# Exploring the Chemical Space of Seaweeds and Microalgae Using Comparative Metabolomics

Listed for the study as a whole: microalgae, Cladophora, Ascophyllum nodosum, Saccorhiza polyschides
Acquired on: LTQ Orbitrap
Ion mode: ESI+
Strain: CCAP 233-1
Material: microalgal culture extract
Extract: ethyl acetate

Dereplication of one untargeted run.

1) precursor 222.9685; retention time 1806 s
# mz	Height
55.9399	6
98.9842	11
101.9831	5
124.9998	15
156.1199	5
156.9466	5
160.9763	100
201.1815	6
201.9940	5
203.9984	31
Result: Ion formula C4H10Cl2O4P+; adduct and structure open. Possibly formed in the source. (p = 0.95)

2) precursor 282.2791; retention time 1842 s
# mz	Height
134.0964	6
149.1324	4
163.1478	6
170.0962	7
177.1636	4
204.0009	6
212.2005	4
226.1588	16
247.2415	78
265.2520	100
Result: Ion formula C18H36NO+; adduct and structure open. (p = 1.00).
Peak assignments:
265.2520 C18H33O+ (NH3 lost)
247.2415 C18H31+ (H2O + NH3 lost)
149.1324 C11H17+ (C7H19NO lost)

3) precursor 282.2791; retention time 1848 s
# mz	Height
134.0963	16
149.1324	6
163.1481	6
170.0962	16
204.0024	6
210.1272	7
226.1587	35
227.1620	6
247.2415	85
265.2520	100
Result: Ion formula C18H36NO+; adduct and structure open. (p = 1.00).
Peak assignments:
265.2520 C18H33O+ (NH3 lost)
247.2415 C18H31+ (H2O + NH3 lost)
149.1324 C11H17+ (C7H19NO lost)

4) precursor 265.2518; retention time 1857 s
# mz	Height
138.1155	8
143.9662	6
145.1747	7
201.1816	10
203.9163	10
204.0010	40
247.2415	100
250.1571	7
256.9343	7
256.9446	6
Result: Unassigned.

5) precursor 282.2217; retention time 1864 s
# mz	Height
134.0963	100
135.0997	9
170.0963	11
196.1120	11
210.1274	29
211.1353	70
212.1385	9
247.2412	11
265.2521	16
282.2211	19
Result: Likely formula C20H27N ([M+H]+, ion C20H28N+). (p = 0.98).
Structure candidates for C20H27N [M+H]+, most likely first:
N-phenyl-4-(2,4,4-trimethylpentan-2-yl)aniline, CC(C)(C)CC(C)(C)c1ccc(Nc2ccccc2)cc1 32%
DBDPA, CC(C)(C)c1ccc(Nc2ccc(C(C)(C)C)cc2)cc1 4%
other 64%
Peak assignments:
282.2211 C20H28N+ precursor
211.1353 C15H17N+•
210.1274 C15H16N+ (C5H12 lost)
196.1120 C14H14N+ (C6H14 lost)
170.0963 C12H12N+ (C8H16 lost)
134.0963 C9H12N+ (C11H16 lost)

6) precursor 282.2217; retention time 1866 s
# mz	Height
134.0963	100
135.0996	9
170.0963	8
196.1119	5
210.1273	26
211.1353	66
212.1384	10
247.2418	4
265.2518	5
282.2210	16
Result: Likely formula C20H27N ([M+H]+, ion C20H28N+). (p = 0.99).
Structure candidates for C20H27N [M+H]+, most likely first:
N-phenyl-4-(2,4,4-trimethylpentan-2-yl)aniline, CC(C)(C)CC(C)(C)c1ccc(Nc2ccccc2)cc1 32%
DBDPA, CC(C)(C)c1ccc(Nc2ccc(C(C)(C)C)cc2)cc1 4%
other 64%
Peak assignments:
282.2210 C20H28N+ precursor
211.1353 C15H17N+•
210.1273 C15H16N+ (C5H12 lost)
196.1119 C14H14N+ (C6H14 lost)
170.0963 C12H12N+ (C8H16 lost)
134.0963 C9H12N+ (C11H16 lost)

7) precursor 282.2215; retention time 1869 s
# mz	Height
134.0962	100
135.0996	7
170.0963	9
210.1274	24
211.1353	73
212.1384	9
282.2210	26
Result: Likely formula C20H27N ([M+H]+, ion C20H28N+). (p = 0.99).
Structure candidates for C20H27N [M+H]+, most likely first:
N-phenyl-4-(2,4,4-trimethylpentan-2-yl)aniline, CC(C)(C)CC(C)(C)c1ccc(Nc2ccccc2)cc1 32%
DBDPA, CC(C)(C)c1ccc(Nc2ccc(C(C)(C)C)cc2)cc1 4%
other 64%
Peak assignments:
282.2210 C20H28N+ precursor
211.1353 C15H17N+•
210.1274 C15H16N+ (C5H12 lost)
170.0963 C12H12N+ (C8H16 lost)
134.0962 C9H12N+ (C11H16 lost)

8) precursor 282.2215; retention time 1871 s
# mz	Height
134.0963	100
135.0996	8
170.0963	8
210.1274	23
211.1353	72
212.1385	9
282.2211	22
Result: Likely formula C20H27N ([M+H]+, ion C20H28N+). (p = 0.99).
Structure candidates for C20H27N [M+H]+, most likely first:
N-phenyl-4-(2,4,4-trimethylpentan-2-yl)aniline, CC(C)(C)CC(C)(C)c1ccc(Nc2ccccc2)cc1 32%
DBDPA, CC(C)(C)c1ccc(Nc2ccc(C(C)(C)C)cc2)cc1 4%
other 64%
Peak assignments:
282.2211 C20H28N+ precursor
211.1353 C15H17N+•
210.1274 C15H16N+ (C5H12 lost)
170.0963 C12H12N+ (C8H16 lost)
134.0963 C9H12N+ (C11H16 lost)

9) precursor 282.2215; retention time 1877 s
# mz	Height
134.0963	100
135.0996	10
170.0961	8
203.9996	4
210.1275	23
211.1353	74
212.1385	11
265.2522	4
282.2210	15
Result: Likely formula C20H27N ([M+H]+, ion C20H28N+). (p = 0.99).
Structure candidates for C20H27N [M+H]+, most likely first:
N-phenyl-4-(2,4,4-trimethylpentan-2-yl)aniline, CC(C)(C)CC(C)(C)c1ccc(Nc2ccccc2)cc1 32%
DBDPA, CC(C)(C)c1ccc(Nc2ccc(C(C)(C)C)cc2)cc1 4%
other 64%
Peak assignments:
282.2210 C20H28N+ precursor
211.1353 C15H17N+•
210.1275 C15H16N+ (C5H12 lost)
170.0961 C12H12N+ (C8H16 lost)
134.0963 C9H12N+ (C11H16 lost)

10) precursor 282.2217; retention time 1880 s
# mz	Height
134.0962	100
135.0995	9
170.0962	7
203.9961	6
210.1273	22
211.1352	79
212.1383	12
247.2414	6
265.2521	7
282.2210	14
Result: Likely formula C20H27N ([M+H]+, ion C20H28N+). (p = 0.99).
Structure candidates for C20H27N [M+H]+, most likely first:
N-phenyl-4-(2,4,4-trimethylpentan-2-yl)aniline, CC(C)(C)CC(C)(C)c1ccc(Nc2ccccc2)cc1 32%
DBDPA, CC(C)(C)c1ccc(Nc2ccc(C(C)(C)C)cc2)cc1 4%
other 64%
Peak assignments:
282.2210 C20H28N+ precursor
211.1352 C15H17N+•
210.1273 C15H16N+ (C5H12 lost)
170.0962 C12H12N+ (C8H16 lost)
134.0962 C9H12N+ (C11H16 lost)

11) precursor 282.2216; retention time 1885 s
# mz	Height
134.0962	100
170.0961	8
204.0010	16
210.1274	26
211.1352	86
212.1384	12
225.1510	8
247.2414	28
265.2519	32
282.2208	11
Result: Likely formula C20H27N ([M+H]+, ion C20H28N+). Class: Benzene and substituted derivatives. (p = 0.96).
Structure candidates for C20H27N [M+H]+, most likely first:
N-phenyl-4-(2,4,4-trimethylpentan-2-yl)aniline, CC(C)(C)CC(C)(C)c1ccc(Nc2ccccc2)cc1 32%
DBDPA, CC(C)(C)c1ccc(Nc2ccc(C(C)(C)C)cc2)cc1 4%
other 64%
Peak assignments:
282.2208 C20H28N+ precursor
211.1352 C15H17N+•
210.1274 C15H16N+ (C5H12 lost)
170.0961 C12H12N+ (C8H16 lost)
134.0962 C9H12N+ (C11H16 lost)

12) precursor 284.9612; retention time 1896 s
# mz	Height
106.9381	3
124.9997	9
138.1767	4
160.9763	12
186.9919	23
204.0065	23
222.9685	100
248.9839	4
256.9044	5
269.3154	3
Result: [M+H]+ of Tris(2-chloroethyl) phosphate (C6H12Cl3O4P); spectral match. C(Cl)COP(=O)(OCCCl)OCCCl.
Peak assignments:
248.9839 C6H12Cl2O4P+ (HCl lost)

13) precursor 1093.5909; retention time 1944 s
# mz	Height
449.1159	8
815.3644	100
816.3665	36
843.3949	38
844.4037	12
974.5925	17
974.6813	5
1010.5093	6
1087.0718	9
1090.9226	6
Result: No annotation.

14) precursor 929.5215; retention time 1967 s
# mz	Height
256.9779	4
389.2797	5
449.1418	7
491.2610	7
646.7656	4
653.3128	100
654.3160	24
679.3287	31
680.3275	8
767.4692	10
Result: Not annotated.

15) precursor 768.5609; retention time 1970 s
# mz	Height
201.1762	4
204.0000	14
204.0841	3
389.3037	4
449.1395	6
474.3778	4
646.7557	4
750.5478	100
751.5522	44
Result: No annotation.

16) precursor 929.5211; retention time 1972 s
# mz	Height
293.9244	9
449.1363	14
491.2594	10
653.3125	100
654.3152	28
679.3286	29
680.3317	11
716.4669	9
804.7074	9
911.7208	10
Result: Unassigned.

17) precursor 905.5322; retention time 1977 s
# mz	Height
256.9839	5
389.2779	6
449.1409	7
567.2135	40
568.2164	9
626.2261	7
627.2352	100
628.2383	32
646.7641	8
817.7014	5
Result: No annotation.

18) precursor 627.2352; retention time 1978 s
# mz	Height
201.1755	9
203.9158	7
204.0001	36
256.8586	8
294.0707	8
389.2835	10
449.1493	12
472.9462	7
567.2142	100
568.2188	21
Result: Not annotated.

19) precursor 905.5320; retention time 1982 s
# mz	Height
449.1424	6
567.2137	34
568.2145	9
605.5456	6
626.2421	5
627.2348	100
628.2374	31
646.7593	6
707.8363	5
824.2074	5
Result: No annotation.

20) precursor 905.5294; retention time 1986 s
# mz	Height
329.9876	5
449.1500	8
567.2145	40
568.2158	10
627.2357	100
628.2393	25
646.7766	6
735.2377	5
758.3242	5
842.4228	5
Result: Not annotated.

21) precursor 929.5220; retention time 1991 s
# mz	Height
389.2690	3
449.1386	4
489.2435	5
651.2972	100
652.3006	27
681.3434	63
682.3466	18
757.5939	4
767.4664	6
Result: Not annotated.

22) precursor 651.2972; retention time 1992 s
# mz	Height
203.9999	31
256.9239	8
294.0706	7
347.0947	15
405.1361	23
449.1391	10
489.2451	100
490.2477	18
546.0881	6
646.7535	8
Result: No annotation.

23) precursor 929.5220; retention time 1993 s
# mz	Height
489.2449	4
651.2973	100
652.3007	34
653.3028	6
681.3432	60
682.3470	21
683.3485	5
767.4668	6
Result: No confident match or formula.

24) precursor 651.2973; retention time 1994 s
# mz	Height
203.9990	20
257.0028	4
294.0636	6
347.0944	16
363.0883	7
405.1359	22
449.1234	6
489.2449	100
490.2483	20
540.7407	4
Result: Unassigned.

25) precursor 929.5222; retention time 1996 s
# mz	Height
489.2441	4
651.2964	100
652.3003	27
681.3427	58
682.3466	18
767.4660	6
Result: Unknown.

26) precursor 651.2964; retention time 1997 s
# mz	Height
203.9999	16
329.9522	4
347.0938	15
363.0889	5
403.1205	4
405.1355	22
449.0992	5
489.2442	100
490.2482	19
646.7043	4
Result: No confident match or formula.

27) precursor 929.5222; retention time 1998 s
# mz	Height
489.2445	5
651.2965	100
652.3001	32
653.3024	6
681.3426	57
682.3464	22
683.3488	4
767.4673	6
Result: Unassigned.

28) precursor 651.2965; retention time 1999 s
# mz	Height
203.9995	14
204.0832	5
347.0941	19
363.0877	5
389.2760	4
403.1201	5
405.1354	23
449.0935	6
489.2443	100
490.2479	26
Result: No confident match or formula.

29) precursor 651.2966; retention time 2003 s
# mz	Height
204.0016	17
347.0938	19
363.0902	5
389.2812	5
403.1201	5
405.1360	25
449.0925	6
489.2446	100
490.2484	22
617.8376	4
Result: Unknown.

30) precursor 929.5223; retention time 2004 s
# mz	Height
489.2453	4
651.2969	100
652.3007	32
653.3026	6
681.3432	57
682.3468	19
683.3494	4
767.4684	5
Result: Unassigned.

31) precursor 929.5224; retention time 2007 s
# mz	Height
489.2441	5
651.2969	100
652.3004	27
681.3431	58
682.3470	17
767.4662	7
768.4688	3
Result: Unassigned.

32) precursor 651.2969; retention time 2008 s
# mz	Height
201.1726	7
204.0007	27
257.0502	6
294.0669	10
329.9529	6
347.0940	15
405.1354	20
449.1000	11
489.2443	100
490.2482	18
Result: No confident match or formula.

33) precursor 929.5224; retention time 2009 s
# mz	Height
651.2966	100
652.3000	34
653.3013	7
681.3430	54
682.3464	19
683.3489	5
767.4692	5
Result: Not annotated.

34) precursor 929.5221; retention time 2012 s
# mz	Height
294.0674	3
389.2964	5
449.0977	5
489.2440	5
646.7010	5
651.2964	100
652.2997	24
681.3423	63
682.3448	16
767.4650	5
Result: No annotation.

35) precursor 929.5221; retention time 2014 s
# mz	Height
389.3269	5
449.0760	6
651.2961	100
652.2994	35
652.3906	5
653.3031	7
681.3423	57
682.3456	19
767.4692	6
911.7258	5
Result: Unknown.

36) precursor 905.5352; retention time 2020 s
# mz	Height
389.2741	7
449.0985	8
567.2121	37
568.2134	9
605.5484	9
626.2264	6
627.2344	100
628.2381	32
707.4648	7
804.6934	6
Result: Unassigned.

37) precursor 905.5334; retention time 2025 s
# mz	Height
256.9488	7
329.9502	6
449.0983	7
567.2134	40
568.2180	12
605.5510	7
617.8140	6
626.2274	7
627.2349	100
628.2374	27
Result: No annotation.

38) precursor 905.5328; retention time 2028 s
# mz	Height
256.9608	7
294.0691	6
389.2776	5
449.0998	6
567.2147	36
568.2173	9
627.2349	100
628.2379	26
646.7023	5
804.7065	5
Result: Not annotated.
